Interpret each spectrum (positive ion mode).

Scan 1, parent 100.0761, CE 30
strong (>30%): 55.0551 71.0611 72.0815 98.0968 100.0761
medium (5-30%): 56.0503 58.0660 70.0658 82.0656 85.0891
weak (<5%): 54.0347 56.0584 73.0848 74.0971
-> Composition C5H10NO+; not identified further. Observed at 1.0 min.

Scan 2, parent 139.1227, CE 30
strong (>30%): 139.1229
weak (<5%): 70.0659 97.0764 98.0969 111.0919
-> Composition C8H15N2+; not identified further. Observed at 1.0 min.

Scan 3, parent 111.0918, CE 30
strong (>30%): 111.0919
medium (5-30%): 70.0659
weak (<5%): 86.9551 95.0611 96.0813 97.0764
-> Composition C6H11N2+; not identified further. Observed at 1.0 min.

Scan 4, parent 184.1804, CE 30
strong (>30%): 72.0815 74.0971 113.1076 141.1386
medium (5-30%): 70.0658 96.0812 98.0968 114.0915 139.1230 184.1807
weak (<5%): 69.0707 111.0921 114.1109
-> Likely formula C10H21N3 ([M+H]+, ion C10H22N3+). Observed at 1.0 min.

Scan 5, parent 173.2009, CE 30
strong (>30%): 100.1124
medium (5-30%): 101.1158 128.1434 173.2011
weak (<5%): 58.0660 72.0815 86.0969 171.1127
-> Likely formula C10H24N2 ([M+H]+, ion C10H25N2+). Observed at 1.1 min.
Candidates for C10H24N2 [M+H]+, with the chance of each: 1-N,1-N,3-N-triethylbutane-1,3-diamine, CCNC(C)CCN(CC)CC 14%; none of these 86%

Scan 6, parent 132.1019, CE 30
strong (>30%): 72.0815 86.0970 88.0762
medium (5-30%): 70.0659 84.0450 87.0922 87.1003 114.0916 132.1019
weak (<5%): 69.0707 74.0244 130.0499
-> Likely formula C6H13NO2 ([M+H]+, ion C6H14NO2+). Observed at 1.1 min.
Candidates for C6H13NO2 [M+H]+, with the chance of each: Leucine, CC(C)CC(N)C(=O)O 29%; Isoleucine, CCC(C)C(N)C(=O)O 10%; none of these 61%

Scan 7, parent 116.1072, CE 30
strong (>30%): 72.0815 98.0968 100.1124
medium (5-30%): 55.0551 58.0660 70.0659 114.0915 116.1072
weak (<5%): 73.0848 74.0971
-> Composition C6H14NO+; not identified further. Observed at 1.1 min.

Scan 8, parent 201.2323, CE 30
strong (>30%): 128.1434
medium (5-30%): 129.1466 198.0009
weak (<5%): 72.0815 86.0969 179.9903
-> Likely formula C12H28N2 ([M+H]+, ion C12H29N2+). Observed at 1.1 min.
Candidates for C12H28N2 [M+H]+, with the chance of each: N,N,N',N'-tetraethylbutane-1,4-diamine, CCN(CC)CCCCN(CC)CC 41%; none of these 59%

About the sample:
Sample origin: Mus musculus gut microbiota
MS platform: Thermo Q Exactive Orbitrap
Method: HILIC positive mode
Dose: 4 g/L
Treatment: 13C-inulin
Time: 24 h
Material: culture medium of fecal microbiota
Run details: matrix: Media
Project: Analysis of metabolites in gut microbioal culture media and microbial cells
Repository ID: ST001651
